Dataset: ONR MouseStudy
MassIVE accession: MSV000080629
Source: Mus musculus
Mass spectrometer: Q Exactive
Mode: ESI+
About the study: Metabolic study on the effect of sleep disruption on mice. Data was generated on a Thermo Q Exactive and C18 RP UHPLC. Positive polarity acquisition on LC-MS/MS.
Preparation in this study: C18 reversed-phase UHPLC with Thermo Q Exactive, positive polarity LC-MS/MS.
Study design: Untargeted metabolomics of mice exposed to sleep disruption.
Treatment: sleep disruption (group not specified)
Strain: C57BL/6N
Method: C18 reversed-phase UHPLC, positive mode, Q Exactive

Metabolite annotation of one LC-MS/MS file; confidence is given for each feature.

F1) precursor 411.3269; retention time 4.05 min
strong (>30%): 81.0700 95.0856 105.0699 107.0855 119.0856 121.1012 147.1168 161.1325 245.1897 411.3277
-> Composition C28H43O2+; not identified further. Confidence 0.99.
Fragment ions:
m/z 81.0700 C6H9+
m/z 95.0856 C7H11+
m/z 105.0699 C8H9+
m/z 107.0855 C8H11+
m/z 119.0856 C9H11+
m/z 121.1012 C9H13+
m/z 147.1168 C11H15+
m/z 161.1325 C12H17+
m/z 245.1897 C17H25O+ (loss of C11H18O)
m/z 411.3277 precursor

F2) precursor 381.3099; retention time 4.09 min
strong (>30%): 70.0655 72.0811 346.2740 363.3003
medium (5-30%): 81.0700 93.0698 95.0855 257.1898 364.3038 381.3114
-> C22H41N2O3+; most likely C22H40N2O3 as [M+H]+. No structure assigned. Confidence 0.89.
Candidates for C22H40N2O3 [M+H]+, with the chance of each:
CCCCCC(O)C=CC1CCC(=O)C1CCCCC(=O)NCCCCN (in silico), p=0.10
other, p=0.90
Fragment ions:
m/z 70.0655 C4H8N+
m/z 72.0811 C4H10N+
m/z 81.0700 C6H9+
m/z 93.0698 C7H9+
m/z 95.0855 C7H11+
m/z 346.2740 C22H36NO2+ (loss of H2O + NH3)
m/z 363.3003 C22H39N2O2+ (loss of H2O)
m/z 381.3114 precursor

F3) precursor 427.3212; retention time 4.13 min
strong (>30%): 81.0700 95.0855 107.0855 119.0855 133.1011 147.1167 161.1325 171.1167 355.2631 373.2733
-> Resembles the [M+H-H2O]+ spectrum of 9-acetyl-17-hydroxy-10,14-dimethyl-20-oxahexacyclo[11.9.0.0<2,10>.0<4,9>.0<14, 19>.0<19,21>]docosane (CC(=O)C12CCCCC1CC1C3CC4OC45CC(O)CCC5(C)C3CCC12C, m/z 369.2788); the precursor differs by +C3H6O. That gives C28H43O3+. The link is tentative.
Fragment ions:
m/z 81.0700 C6H9+
m/z 95.0855 C7H11+
m/z 107.0855 C8H11+
m/z 119.0855 C9H11+
m/z 147.1167 C11H15+
m/z 161.1325 C12H17+
m/z 171.1167 C13H15+

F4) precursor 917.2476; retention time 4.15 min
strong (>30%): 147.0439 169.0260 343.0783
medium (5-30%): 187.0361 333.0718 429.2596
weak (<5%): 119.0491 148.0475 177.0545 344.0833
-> Unassigned.

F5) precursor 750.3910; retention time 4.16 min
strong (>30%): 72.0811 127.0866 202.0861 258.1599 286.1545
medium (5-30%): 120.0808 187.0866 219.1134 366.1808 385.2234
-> Composition C42H52N7O6+; not identified further. Confidence 0.98.
Fragment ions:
m/z 72.0811 C4H10N+
m/z 120.0808 C8H10N+
m/z 127.0866 C6H11N2O+
m/z 187.0866 C11H11N2O+
m/z 202.0861 C12H12NO2+
m/z 219.1134 C12H15N2O2+
m/z 258.1599 C15H20N3O+
m/z 286.1545 C16H20N3O2+
m/z 366.1808 C21H24N3O3+
m/z 385.2234 C21H29N4O3+

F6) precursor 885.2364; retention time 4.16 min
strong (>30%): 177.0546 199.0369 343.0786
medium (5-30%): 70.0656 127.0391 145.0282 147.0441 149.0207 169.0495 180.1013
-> Unknown.

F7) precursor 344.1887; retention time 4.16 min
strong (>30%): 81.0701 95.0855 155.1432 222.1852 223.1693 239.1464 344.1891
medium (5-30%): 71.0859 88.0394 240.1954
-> C17H30NO4S+; most likely C17H29NO4S as [M+H]+. No structure assigned. Confidence 0.77.
Fragment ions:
m/z 71.0859 C5H11+
m/z 81.0701 C6H9+
m/z 88.0394 C3H6NO2+
m/z 95.0855 C7H11+
m/z 155.1432 C10H19O+ (loss of C7H11NO3S)
m/z 222.1852 C14H24NO+ (loss of C3H6O3S)
m/z 223.1693 C14H23O2+ (loss of C3H7NO2S)
m/z 239.1464 C14H23OS+ (loss of C3H7NO3)
m/z 240.1954 C14H26NO2+ (loss of C3H4O2S)
m/z 344.1891 precursor

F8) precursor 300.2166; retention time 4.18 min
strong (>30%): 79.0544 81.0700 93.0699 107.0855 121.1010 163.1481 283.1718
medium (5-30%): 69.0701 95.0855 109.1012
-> C16H30NO4+; most likely C16H26O4 as [M+NH4]+. No structure assigned. Confidence 0.99.
Fragment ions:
m/z 69.0701 C5H9+
m/z 79.0544 C6H7+
m/z 81.0700 C6H9+
m/z 93.0699 C7H9+
m/z 95.0855 C7H11+
m/z 107.0855 C8H11+ (loss of C8H19NO4)
m/z 109.1012 C8H13+ (loss of C8H17NO4)
m/z 121.1010 C9H13+ (loss of C7H17NO4)
m/z 163.1481 C12H19+ (loss of C4H11NO4)

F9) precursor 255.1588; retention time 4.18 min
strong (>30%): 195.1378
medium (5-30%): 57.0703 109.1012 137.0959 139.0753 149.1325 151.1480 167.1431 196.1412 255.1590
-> C14H23O4+; most likely C14H22O4 as [M+H]+. No structure assigned. Confidence 0.90.
Fragment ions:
m/z 57.0703 C4H9+ (loss of C10H14O4)
m/z 109.1012 C8H13+ (loss of C6H10O4)
m/z 137.0959 C9H13O+ (loss of C5H10O3)
m/z 139.0753 C8H11O2+ (loss of C6H12O2)
m/z 149.1325 C11H17+ (loss of C3H6O4)
m/z 151.1480 C11H19+ (loss of C3H4O4)
m/z 167.1431 C11H19O+ (loss of C3H4O3)
m/z 195.1378 C12H19O2+ (loss of C2H4O2)
m/z 255.1590 precursor

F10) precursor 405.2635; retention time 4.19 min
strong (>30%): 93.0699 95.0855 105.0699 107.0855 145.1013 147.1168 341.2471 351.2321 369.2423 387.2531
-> Composition C24H37O5+; not identified further. Class: Steroids and steroid derivatives. Confidence 1.00.
Fragment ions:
m/z 93.0699 C7H9+
m/z 95.0855 C7H11+
m/z 105.0699 C8H9+
m/z 107.0855 C8H11+
m/z 145.1013 C11H13+
m/z 147.1168 C11H15+
m/z 341.2471 C23H33O2+ (loss of CH2O2 + H2O)
m/z 351.2321 C24H31O2+ (loss of 3 H2O)
m/z 369.2423 C24H33O3+ (loss of 2 H2O)
m/z 387.2531 C24H35O4+ (loss of H2O)

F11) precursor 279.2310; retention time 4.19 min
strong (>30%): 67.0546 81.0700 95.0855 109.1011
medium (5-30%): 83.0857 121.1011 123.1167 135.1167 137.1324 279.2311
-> Composition C18H31O2+; not identified further. Class: Fatty Acyls. Confidence 1.00.
Fragment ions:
m/z 67.0546 C5H7+
m/z 81.0700 C6H9+ (loss of C12H22O2)
m/z 83.0857 C6H11+ (loss of C12H20O2)
m/z 95.0855 C7H11+ (loss of C11H20O2)
m/z 109.1011 C8H13+ (loss of C10H18O2)
m/z 121.1011 C9H13+ (loss of C9H18O2)
m/z 123.1167 C9H15+ (loss of C9H16O2)
m/z 135.1167 C10H15+ (loss of C8H16O2)
m/z 137.1324 C10H17+ (loss of C8H14O2)
m/z 279.2311 precursor

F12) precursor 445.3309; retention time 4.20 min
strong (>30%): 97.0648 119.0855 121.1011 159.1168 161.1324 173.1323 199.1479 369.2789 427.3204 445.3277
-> C28H45O4+; most likely C28H44O4 as [M+H]+. No structure assigned. Confidence 0.75.
Fragment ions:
m/z 97.0648 C6H9O+
m/z 119.0855 C9H11+
m/z 121.1011 C9H13+
m/z 159.1168 C12H15+
m/z 161.1324 C12H17+
m/z 173.1323 C13H17+
m/z 199.1479 C15H19+
m/z 369.2789 C25H37O2+ (loss of C3H8O2)
m/z 427.3204 C28H43O3+ (loss of H2O)
m/z 445.3277 precursor

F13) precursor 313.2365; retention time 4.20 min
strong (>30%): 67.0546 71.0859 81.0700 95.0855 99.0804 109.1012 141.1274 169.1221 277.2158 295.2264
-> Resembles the [M+H]+ spectrum of FA 18:2;O (m/z 297.2424); the precursor differs by +O. So [M+H]+ of C18H32O4. The formula is firmer than the structure.
Fragment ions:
m/z 67.0546 C5H7+
m/z 71.0859 C5H11+
m/z 81.0700 C6H9+
m/z 95.0855 C7H11+
m/z 99.0804 C6H11O+
m/z 109.1012 C8H13+
m/z 169.1221 C10H17O2+ (loss of C8H16O2)
m/z 277.2158 C18H29O2+ (loss of 2 H2O)
m/z 295.2264 C18H31O3+ (loss of H2O)

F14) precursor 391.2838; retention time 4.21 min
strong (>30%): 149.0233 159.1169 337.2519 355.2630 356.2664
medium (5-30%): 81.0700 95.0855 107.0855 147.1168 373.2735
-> Composition C24H39O4+; not identified further. Class: Steroids and steroid derivatives. Confidence 1.00.
Fragment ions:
m/z 81.0700 C6H9+
m/z 95.0855 C7H11+
m/z 107.0855 C8H11+
m/z 147.1168 C11H15+
m/z 149.0233 C8H5O3+
m/z 159.1169 C12H15+
m/z 337.2519 C24H33O+ (loss of 3 H2O)
m/z 355.2630 C24H35O2+ (loss of 2 H2O)
m/z 373.2735 C24H37O3+ (loss of H2O)

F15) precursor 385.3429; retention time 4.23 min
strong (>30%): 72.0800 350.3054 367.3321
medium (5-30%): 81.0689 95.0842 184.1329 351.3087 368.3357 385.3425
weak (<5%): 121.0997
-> C22H45N2O3+; most likely C22H44N2O3 as [M+H]+. No structure assigned. Confidence 0.98.
Fragment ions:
m/z 72.0800 C4H10N+
m/z 81.0689 C6H9+
m/z 184.1329 C10H18NO2+
m/z 350.3054 C22H40NO2+ (loss of H2O + NH3)
m/z 367.3321 C22H43N2O2+ (loss of H2O)
m/z 385.3425 precursor

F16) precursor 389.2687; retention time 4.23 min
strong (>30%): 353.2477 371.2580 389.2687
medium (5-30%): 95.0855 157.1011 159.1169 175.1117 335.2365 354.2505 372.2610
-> Composition C24H37O4+; not identified further. Class: Steroids and steroid derivatives. Confidence 0.99.
Fragment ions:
m/z 95.0855 C7H11+
m/z 157.1011 C12H13+
m/z 159.1169 C12H15+
m/z 175.1117 C12H15O+
m/z 335.2365 C24H31O+ (loss of 3 H2O)
m/z 353.2477 C24H33O2+ (loss of 2 H2O)
m/z 371.2580 C24H35O3+ (loss of H2O)
m/z 389.2687 precursor

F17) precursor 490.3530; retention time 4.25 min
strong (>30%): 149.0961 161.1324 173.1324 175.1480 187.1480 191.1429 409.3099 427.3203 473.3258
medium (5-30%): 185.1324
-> Composition C29H48NO5+; not identified further. Confidence 0.96.
Fragment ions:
m/z 149.0961 C10H13O+
m/z 161.1324 C12H17+
m/z 173.1324 C13H17+
m/z 175.1480 C13H19+
m/z 185.1324 C14H17+
m/z 187.1480 C14H19+
m/z 191.1429 C13H19O+
m/z 409.3099 C28H41O2+ (loss of CH7NO3)
m/z 427.3203 C28H43O3+ (loss of CH5NO2)
m/z 473.3258 C29H45O5+ (loss of NH3)

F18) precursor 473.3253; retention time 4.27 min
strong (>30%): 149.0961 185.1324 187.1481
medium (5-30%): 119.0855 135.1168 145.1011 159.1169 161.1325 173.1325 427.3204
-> Level 3: related to the [M+H]+ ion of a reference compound, C=C(C)C1CCC2(C(=O)O)CCC3(C)C(CCC4C5(C)CCC(=O)C(C)(C)C5C(O)CC43C)C12, with +O -CH2 (+1.9793 Da). Ion C29H45O5+, neutral C29H44O5. The scaffold is a hypothesis. Possibly an in-source product of F17.
Fragment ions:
m/z 119.0855 C9H11+
m/z 135.1168 C10H15+
m/z 145.1011 C11H13+
m/z 149.0961 C10H13O+
m/z 159.1169 C12H15+
m/z 161.1325 C12H17+
m/z 173.1325 C13H17+
m/z 185.1324 C14H17+
m/z 187.1481 C14H19+

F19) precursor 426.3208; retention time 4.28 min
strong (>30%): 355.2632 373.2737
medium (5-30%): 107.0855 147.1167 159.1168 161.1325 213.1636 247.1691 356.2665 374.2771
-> Level 2: cholic acid | C24H40O5 | [M+NH4]+ | CC(CCC(=O)O)C1CCC2C3C(O)CC4CC(O)CCC4(C)C3CC(O)C12C. (Lipids and lipid-like molecules / Steroids and steroid derivatives).
Fragment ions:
m/z 107.0855 C8H11+
m/z 147.1167 C11H15+
m/z 159.1168 C12H15+
m/z 161.1325 C12H17+
m/z 213.1636 C16H21+
m/z 355.2632 C24H35O2+ (loss of H9NO3)
m/z 373.2737 C24H37O3+ (loss of 2 H2O + NH3)

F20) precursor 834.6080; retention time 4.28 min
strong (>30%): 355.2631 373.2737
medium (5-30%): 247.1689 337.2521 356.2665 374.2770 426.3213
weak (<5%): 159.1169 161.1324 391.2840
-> Composition C48H84NO10+; not identified further. Confidence 0.95.
Fragment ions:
m/z 159.1169 C12H15+
m/z 247.1689 C16H23O2+
m/z 337.2521 C24H33O+
m/z 355.2631 C24H35O2+
m/z 373.2737 C24H37O3+
m/z 391.2840 C24H39O4+
m/z 426.3213 C24H44NO5+

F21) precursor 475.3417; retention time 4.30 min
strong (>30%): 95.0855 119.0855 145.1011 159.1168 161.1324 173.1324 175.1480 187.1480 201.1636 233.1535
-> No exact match. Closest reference: ilexgeninA, CC1CCC2(C(=O)O)CCC3(C)C(=CCC4C5(C)CCC(O)C(C)(C(=O)O)C5CCC43C)C2C1(C)O ([M+H]+ 503.3367), shifted by -27.9949 (-CO). Formula C29H46O5, [M+H]+. Treat the relationship as a lead only.
Fragment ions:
m/z 95.0855 C7H11+
m/z 119.0855 C9H11+
m/z 145.1011 C11H13+
m/z 159.1168 C12H15+
m/z 161.1324 C12H17+
m/z 173.1324 C13H17+
m/z 175.1480 C13H19+
m/z 187.1480 C14H19+
m/z 201.1636 C15H21+

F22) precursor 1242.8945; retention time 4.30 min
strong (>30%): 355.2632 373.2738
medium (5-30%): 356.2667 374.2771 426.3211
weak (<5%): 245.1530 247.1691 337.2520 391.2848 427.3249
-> Unknown.

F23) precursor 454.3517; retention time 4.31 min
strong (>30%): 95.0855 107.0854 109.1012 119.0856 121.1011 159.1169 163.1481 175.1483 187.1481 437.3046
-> Ion formula probably C26H48NO5+. Confidence 0.88.
Candidates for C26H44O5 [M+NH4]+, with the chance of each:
CCC1C(O)C2C3CCC(C(C)CCC(=O)O)C3(C)CC(O)C2C2(C)CCC(O)CC12, p=0.09
CCOC(=O)CCC(C)C1CCC2C3C(O)C(O)C4CC(O)CCC4(C)C3CCC12C, p=0.07
other, p=0.84
Fragment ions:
m/z 95.0855 C7H11+
m/z 107.0854 C8H11+
m/z 109.1012 C8H13+
m/z 119.0856 C9H11+
m/z 121.1011 C9H13+
m/z 159.1169 C12H15+
m/z 163.1481 C12H19+
m/z 175.1483 C13H19+
m/z 187.1481 C14H19+

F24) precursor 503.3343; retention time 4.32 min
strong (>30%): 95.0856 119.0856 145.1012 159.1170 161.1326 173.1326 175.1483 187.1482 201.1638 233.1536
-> Composition C30H47O6+; not identified further. Class: Prenol lipids. Confidence 1.00.
Fragment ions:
m/z 95.0856 C7H11+
m/z 119.0856 C9H11+
m/z 145.1012 C11H13+
m/z 159.1170 C12H15+
m/z 161.1326 C12H17+
m/z 173.1326 C13H17+
m/z 175.1483 C13H19+
m/z 187.1482 C14H19+
m/z 201.1638 C15H21+
m/z 233.1536 C15H21O2+

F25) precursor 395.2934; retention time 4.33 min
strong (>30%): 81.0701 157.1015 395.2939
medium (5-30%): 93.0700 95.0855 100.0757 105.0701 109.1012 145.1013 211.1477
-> Composition C27H39O2+; not identified further. Class: Steroids and steroid derivatives. Confidence 1.00.
Fragment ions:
m/z 81.0701 C6H9+
m/z 93.0700 C7H9+
m/z 95.0855 C7H11+
m/z 105.0701 C8H9+
m/z 109.1012 C8H13+
m/z 145.1013 C11H13+
m/z 157.1015 C12H13+
m/z 211.1477 C16H19+ (loss of C11H20O2)
m/z 395.2939 precursor

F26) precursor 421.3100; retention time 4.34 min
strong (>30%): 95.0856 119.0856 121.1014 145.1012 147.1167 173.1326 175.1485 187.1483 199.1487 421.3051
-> No confident match or formula.

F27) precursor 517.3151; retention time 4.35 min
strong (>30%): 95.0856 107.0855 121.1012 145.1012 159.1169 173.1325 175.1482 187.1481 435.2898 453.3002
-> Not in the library, but it fragments like ilexgeninA (CC1CCC2(C(=O)O)CCC3(C)C(=CCC4C5(C)CCC(O)C(C)(C(=O)O)C5CCC43C)C2C1(C)O) offset by +13.9793 = +O -H2. That gives C30H44O7 ([M+H]+). Probably CH2 oxidized to a carbonyl; the site is not known. The formula is firmer than the structure.
Fragment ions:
m/z 95.0856 C7H11+
m/z 107.0855 C8H11+
m/z 121.1012 C9H13+
m/z 145.1012 C11H13+
m/z 159.1169 C12H15+
m/z 173.1325 C13H17+
m/z 175.1482 C13H19+
m/z 187.1481 C14H19+
m/z 435.2898 C29H39O3+ (loss of CH6O4)
m/z 453.3002 C29H41O4+ (loss of CH2O2 + H2O)

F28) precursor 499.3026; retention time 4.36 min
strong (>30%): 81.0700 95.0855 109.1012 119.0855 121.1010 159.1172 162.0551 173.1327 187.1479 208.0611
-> Composition C30H43O6+; not identified further. Class: Prenol lipids. Confidence 1.00.
Fragment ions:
m/z 81.0700 C6H9+
m/z 95.0855 C7H11+
m/z 109.1012 C8H13+
m/z 119.0855 C9H11+
m/z 121.1010 C9H13+
m/z 159.1172 C12H15+
m/z 173.1327 C13H17+
m/z 187.1479 C14H19+

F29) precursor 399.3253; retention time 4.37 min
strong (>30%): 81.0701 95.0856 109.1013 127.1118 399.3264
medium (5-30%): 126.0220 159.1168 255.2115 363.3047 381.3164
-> Composition C27H43O2+; not identified further. Confidence 0.99.
Fragment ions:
m/z 81.0701 C6H9+
m/z 95.0856 C7H11+
m/z 109.1013 C8H13+
m/z 127.1118 C8H15O+
m/z 159.1168 C12H15+
m/z 255.2115 C19H27+ (loss of C8H16O2)
m/z 363.3047 C27H39+ (loss of 2 H2O)
m/z 381.3164 C27H41O+ (loss of H2O)
m/z 399.3264 precursor

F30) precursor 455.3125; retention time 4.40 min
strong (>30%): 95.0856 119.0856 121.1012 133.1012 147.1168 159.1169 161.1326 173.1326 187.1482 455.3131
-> Composition C29H43O4+; not identified further. Confidence 1.00.
Fragment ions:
m/z 95.0856 C7H11+
m/z 119.0856 C9H11+
m/z 121.1012 C9H13+
m/z 147.1168 C11H15+
m/z 159.1169 C12H15+
m/z 161.1326 C12H17+
m/z 173.1326 C13H17+
m/z 187.1482 C14H19+
m/z 455.3131 precursor
